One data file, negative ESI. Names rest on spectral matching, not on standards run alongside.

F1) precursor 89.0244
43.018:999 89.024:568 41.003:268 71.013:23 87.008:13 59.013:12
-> Ion formula C3H5O3-; adduct and structure open. Eluted at 469 s. CE 35.
Fragment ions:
  89.024 precursor
  43.018 C2H3O- (loss of CH2O2)
  41.003 C2HO- (loss of CH4O2)

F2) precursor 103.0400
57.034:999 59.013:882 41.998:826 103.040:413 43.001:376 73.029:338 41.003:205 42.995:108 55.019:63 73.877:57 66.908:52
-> Ion formula C4H7O3-; adduct and structure open. Eluted at 470 s. CE 35.
Fragment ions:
  103.040 precursor
  73.029 C3H5O2- (loss of CH2O)
  59.013 C2H3O2- (loss of C2H4O)
  57.034 C3H5O- (loss of CH2O2)
  55.019 C3H3O- (loss of CH4O2)
  41.003 C2HO- (loss of C2H6O2)

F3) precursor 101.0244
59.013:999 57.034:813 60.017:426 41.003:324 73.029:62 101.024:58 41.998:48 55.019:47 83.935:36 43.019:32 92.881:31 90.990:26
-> Ion formula C4H5O3-; adduct and structure open. Eluted at 470 s. CE 35.
Fragment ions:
  101.024 precursor
  73.029 C3H5O2- (loss of CO)
  59.013 C2H3O2- (loss of C2H2O)
  57.034 C3H5O- (loss of CO2)
  55.019 C3H3O- (loss of CH2O2)
  41.003 C2HO- (loss of C2H4O2)

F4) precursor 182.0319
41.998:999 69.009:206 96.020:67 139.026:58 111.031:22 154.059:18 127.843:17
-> Ion C5H4N5O3-, likely [M-H]- of C5H5N5O3; structure open. Eluted at 472 s. CE 35.
Candidates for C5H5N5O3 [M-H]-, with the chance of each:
  Spiroiminodihydantoin, NC1=NC2(NC(=O)NC2=O)C(=O)N1 (0.23)
  5-amino-3,7-dihydropurine-2,6,8-trione, NC12NC(=O)N=C1NC(=O)NC2=O (0.12)
  2-amino-4-hydroxy-1,9-dihydropurine-6,8-dione, NC1=NC2(O)NC(=O)N=C2C(=O)N1 (0.05)
  not listed (0.60)
Fragment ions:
  139.026 C4H3N4O2- (loss of HNCO)
  96.020 C3H2N3O- (loss of C2H2N2O2)
  69.009 C2HN2O-
  41.998 CNO-

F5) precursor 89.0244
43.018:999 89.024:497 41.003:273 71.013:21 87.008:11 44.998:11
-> Ion formula C3H5O3-; adduct and structure open. Eluted at 473 s. CE 35.
Fragment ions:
  89.024 precursor
  43.018 C2H3O- (loss of CH2O2)
  41.003 C2HO- (loss of CH4O2)

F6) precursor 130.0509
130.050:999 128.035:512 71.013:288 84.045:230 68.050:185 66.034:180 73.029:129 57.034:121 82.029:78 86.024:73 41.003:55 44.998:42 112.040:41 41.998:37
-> Level 2: 4-hydroxyproline | C5H9NO3 | [M-H]- | O=C(O)C1CC(O)CN1 No standard was run, so an isomer is possible. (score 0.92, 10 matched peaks). Eluted at 475 s. CE 35.
Fragment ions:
  130.050 precursor
  112.040 C5H6NO2- (loss of H2O)
  86.024 C3H4NO2- (loss of C2H4O)
  84.045 C4H6NO- (loss of CH2O2)
  82.029 C4H4NO- (loss of CH4O2)
  73.029 C3H5O2- (loss of C2H3NO)
  71.013 C3H3O2- (loss of C2H5NO)
  68.050 C4H6N- (loss of CH2O3)
  66.034 C4H4N- (loss of CH2O2 + H2O)
  57.034 C3H5O- (loss of C2H3NO2)

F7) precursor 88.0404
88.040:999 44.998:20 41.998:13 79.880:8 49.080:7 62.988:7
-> Ion formula C3H6NO2-; adduct and structure open. Eluted at 476 s. CE 35.
Fragment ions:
  88.040 precursor
  44.998 CHO2- (loss of C2H5N)
  41.998 CNO- (loss of C2H6O)

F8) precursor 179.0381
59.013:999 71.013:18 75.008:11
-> Ion C6H11O4S-, likely [M-H]- of C6H12O4S; structure open. Eluted at 477 s. CE 35.
Fragment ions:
  59.013 C2H3O2-

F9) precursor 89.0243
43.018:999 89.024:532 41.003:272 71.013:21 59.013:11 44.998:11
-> Ion formula C3H5O3-; adduct and structure open. Eluted at 478 s. CE 35.
Fragment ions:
  89.024 precursor
  43.018 C2H3O- (loss of CH2O2)
  41.003 C2HO- (loss of CH4O2)

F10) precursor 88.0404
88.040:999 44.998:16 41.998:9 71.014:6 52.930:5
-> Ion formula C3H6NO2-; adduct and structure open. Eluted at 480 s. CE 35.
Fragment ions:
  88.040 precursor
  71.014 C3H3O2- (loss of NH3)
  44.998 CHO2- (loss of C2H5N)
  41.998 CNO- (loss of C2H6O)

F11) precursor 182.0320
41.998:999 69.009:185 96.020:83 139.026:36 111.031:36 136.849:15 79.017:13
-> Ion C5H4N5O3-, likely [M-H]- of C5H5N5O3; structure open. Eluted at 482 s. CE 35.
Candidates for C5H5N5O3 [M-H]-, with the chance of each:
  Spiroiminodihydantoin, NC1=NC2(NC(=O)NC2=O)C(=O)N1 (0.23)
  5-amino-3,7-dihydropurine-2,6,8-trione, NC12NC(=O)N=C1NC(=O)NC2=O (0.12)
  2-amino-4-hydroxy-1,9-dihydropurine-6,8-dione, NC1=NC2(O)NC(=O)N=C2C(=O)N1 (0.05)
  not listed (0.60)
Fragment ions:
  96.020 C3H2N3O- (loss of C2H2N2O2)
  69.009 C2HN2O-
  41.998 CNO-

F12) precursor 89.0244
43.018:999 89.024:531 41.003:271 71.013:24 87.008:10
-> Ion formula C3H5O3-; adduct and structure open. Eluted at 482 s. CE 35.
Fragment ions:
  89.024 precursor
  43.018 C2H3O- (loss of CH2O2)
  41.003 C2HO- (loss of CH4O2)

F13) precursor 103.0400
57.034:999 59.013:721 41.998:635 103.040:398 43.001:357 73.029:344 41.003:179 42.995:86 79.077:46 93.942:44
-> Ion formula C4H7O3-; adduct and structure open. Eluted at 484 s. CE 35.
Fragment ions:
  103.040 precursor
  73.029 C3H5O2- (loss of CH2O)
  59.013 C2H3O2- (loss of C2H4O)
  57.034 C3H5O- (loss of CH2O2)
  41.003 C2HO- (loss of C2H6O2)

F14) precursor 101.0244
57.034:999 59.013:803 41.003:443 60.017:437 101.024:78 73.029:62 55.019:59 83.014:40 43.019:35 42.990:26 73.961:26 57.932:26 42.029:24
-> Ion formula C4H5O3-; adduct and structure open. May be an in-source fragment. Eluted at 486 s. CE 35.
Fragment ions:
  101.024 precursor
  73.029 C3H5O2- (loss of CO)
  59.013 C2H3O2- (loss of C2H2O)
  57.034 C3H5O- (loss of CO2)
  55.019 C3H3O- (loss of CH2O2)
  41.003 C2HO- (loss of C2H4O2)

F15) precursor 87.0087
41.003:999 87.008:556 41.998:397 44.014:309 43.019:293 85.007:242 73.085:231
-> Ion formula C3H3O3-; adduct and structure open. Eluted at 486 s. CE 35.
Fragment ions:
  43.019 C2H3O- (loss of CO2)
  41.003 C2HO- (loss of CH2O2)

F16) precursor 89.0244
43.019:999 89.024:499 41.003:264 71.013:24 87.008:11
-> Ion formula C3H5O3-; adduct and structure open. Eluted at 486 s. CE 35.
Fragment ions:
  89.024 precursor
  43.019 C2H3O- (loss of CH2O2)
  41.003 C2HO- (loss of CH4O2)

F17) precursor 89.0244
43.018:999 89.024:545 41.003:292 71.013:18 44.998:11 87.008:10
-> Ion formula C3H5O3-; adduct and structure open. Eluted at 491 s. CE 35.
Fragment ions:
  89.024 precursor
  43.018 C2H3O- (loss of CH2O2)
  41.003 C2HO- (loss of CH4O2)

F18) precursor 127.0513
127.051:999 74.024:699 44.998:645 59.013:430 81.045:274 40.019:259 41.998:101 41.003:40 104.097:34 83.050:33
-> Ion formula C5H7N2O2-; adduct and structure open. Eluted at 491 s. CE 35.
Fragment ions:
  127.051 precursor
  81.045 C4H5N2- (loss of CH2O2)
  74.024 C2H4NO2- (loss of C3H3N)
  59.013 C2H3O2- (loss of C3H4N2)
  44.998 CHO2- (loss of C4H6N2)
  41.998 CNO- (loss of C4H7NO)
  41.003 C2HO- (loss of C3H6N2O)
  40.019 C2H2N- (loss of C3H5NO2)

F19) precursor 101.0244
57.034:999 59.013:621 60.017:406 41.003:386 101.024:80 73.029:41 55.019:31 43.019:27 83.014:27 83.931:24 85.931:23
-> Ion formula C4H5O3-; adduct and structure open. Eluted at 493 s. CE 35.
Fragment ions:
  101.024 precursor
  73.029 C3H5O2- (loss of CO)
  59.013 C2H3O2- (loss of C2H2O)
  57.034 C3H5O- (loss of CO2)
  41.003 C2HO- (loss of C2H4O2)

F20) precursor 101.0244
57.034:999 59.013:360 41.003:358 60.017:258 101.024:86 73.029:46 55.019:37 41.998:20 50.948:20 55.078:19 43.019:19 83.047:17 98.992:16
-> Ion formula C4H5O3-; adduct and structure open. Eluted at 498 s. CE 35.
Fragment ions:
  101.024 precursor
  73.029 C3H5O2- (loss of CO)
  59.013 C2H3O2- (loss of C2H2O)
  57.034 C3H5O- (loss of CO2)
  41.003 C2HO- (loss of C2H4O2)

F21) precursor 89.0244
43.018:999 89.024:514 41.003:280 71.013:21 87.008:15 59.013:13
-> Ion formula C3H5O3-; adduct and structure open. Eluted at 500 s. CE 35.
Fragment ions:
  89.024 precursor
  43.018 C2H3O- (loss of CH2O2)
  41.003 C2HO- (loss of CH4O2)

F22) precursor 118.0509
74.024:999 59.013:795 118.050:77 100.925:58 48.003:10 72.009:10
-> Ion formula C4H8NO3-; adduct and structure open. Class: Carboxylic acids and derivatives. Eluted at 500 s. CE 35.
Fragment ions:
  118.050 precursor
  74.024 C2H4NO2- (loss of C2H4O)
  59.013 C2H3O2- (loss of C2H5NO)

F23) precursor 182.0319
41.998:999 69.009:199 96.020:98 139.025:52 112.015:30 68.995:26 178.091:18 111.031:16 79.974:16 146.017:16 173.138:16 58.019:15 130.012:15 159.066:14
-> Ion C5H4N5O3-, likely [M-H]- of C5H5N5O3; structure open. Eluted at 500 s. CE 35.
Candidates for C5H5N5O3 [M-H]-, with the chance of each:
  Spiroiminodihydantoin, NC1=NC2(NC(=O)NC2=O)C(=O)N1 (0.23)
  5-amino-3,7-dihydropurine-2,6,8-trione, NC12NC(=O)N=C1NC(=O)NC2=O (0.12)
  2-amino-4-hydroxy-1,9-dihydropurine-6,8-dione, NC1=NC2(O)NC(=O)N=C2C(=O)N1 (0.05)
  not listed (0.60)
Fragment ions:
  139.025 C4H3N4O2- (loss of HNCO)
  96.020 C3H2N3O- (loss of C2H2N2O2)
  69.009 C2HN2O-
  41.998 CNO-

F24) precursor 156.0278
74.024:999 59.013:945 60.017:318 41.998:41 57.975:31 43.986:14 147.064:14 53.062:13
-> Ion formula C4H7NNaO4-; adduct and structure open. Another ion of the same compound would help confirm this. Eluted at 502 s. CE 35.
Fragment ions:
  74.024 C2H4NO2- (loss of C2H3NaO2)
  59.013 C2H3O2- (loss of C2H4NNaO2)
  41.998 CNO-

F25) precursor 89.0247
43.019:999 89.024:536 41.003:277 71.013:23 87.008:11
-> Ion formula C3H5O3-; adduct and structure open. Eluted at 504 s. CE 35.
Fragment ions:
  89.024 precursor
  43.019 C2H3O- (loss of CH2O2)
  41.003 C2HO- (loss of CH4O2)

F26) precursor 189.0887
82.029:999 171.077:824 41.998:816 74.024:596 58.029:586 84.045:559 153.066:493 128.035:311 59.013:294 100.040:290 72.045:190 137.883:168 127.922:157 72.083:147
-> Ion C7H13N2O4-, likely [M-H]- of C7H14N2O4; structure open. Eluted at 505 s. CE 35.
Candidates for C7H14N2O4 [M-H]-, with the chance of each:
  n5-(2-hydroxyethyl)-l-glutamine, NC(CCC(=O)NCCO)C(=O)O (0.09)
  4-amino-5-(2-hydroxyethylamino)-5-oxopentanoic acid, NC(CCC(=O)O)C(=O)NCCO (in silico) (0.05)
  not listed (0.86)
Fragment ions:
  171.077 C7H11N2O3- (loss of H2O)
  153.066 C7H9N2O2- (loss of 2 H2O)
  128.035 C5H6NO3- (loss of C2H7NO)
  100.040 C4H6NO2- (loss of C3H7NO2)
  84.045 C4H6NO-
  82.029 C4H4NO-
  74.024 C2H4NO2-
  72.045 C3H6NO-
  59.013 C2H3O2-
  58.029 C2H4NO-
  41.998 CNO-

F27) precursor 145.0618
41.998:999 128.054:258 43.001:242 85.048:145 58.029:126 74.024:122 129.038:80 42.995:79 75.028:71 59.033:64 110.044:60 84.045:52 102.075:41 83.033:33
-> Ion C5H9N2O3-, likely [M-H]- of C5H10N2O3; structure open. Class: Carboxylic acids and derivatives. Eluted at 508 s. CE 35.
Candidates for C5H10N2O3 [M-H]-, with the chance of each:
  Glutamine, NC(=O)CCC(N)C(=O)O (0.29)
  CC(=O)NCC(N)C(=O)O (0.04)
  not listed (0.67)
Fragment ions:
  84.045 C4H6NO- (loss of CH3NO2)
  74.024 C2H4NO2- (loss of C3H5NO)
  58.029 C2H4NO- (loss of C3H5NO2)
  41.998 CNO-

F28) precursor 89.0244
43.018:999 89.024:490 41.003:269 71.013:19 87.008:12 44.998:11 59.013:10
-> Ion formula C3H5O3-; adduct and structure open. Eluted at 508 s. CE 35.
Fragment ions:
  89.024 precursor
  43.018 C2H3O- (loss of CH2O2)
  41.003 C2HO- (loss of CH4O2)

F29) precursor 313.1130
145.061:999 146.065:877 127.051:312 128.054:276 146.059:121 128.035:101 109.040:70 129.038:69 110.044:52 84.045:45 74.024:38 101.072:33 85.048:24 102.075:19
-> Ion formula C10H18N4NaO6-; adduct and structure open. Another ion of the same compound would help confirm this. Eluted at 509 s. CE 35.
Fragment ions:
  146.059 C7H9NNaO-
  145.061 C5H9N2O3-
  128.035 C5H6NO3-
  127.051 C5H7N2O2-
  109.040 C5H5N2O-
  84.045 C4H6NO-

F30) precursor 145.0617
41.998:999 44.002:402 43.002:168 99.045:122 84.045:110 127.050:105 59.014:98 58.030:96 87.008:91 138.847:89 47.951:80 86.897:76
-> Ion C5H9N2O3-, likely [M-H]- of C5H10N2O3; structure open. Eluted at 510 s. CE 35.
Candidates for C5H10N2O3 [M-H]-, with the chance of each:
  Glutamine, NC(=O)CCC(N)C(=O)O (0.28)
  CC(=O)NCC(N)C(=O)O (0.04)
  not listed (0.68)
Fragment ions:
  127.050 C5H7N2O2- (loss of H2O)
  87.008 C3H3O3- (loss of C2H6N2)
  84.045 C4H6NO- (loss of CH3NO2)
  59.014 C2H3O2- (loss of C3H6N2O)
  58.030 C2H4NO- (loss of C3H5NO2)
  41.998 CNO-

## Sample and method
Organism: Homo sapiens
MS platform: Thermo Orbitrap Fusion Lumos Tribrid
Preparation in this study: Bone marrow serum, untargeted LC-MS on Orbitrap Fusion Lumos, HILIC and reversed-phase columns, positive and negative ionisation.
Material: bone marrow serum
Time: day 28 after CAR T infusion
Clinical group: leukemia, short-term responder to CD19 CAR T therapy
Method: HILIC negative
Treatment: CD19 CAR T cell therapy
Title: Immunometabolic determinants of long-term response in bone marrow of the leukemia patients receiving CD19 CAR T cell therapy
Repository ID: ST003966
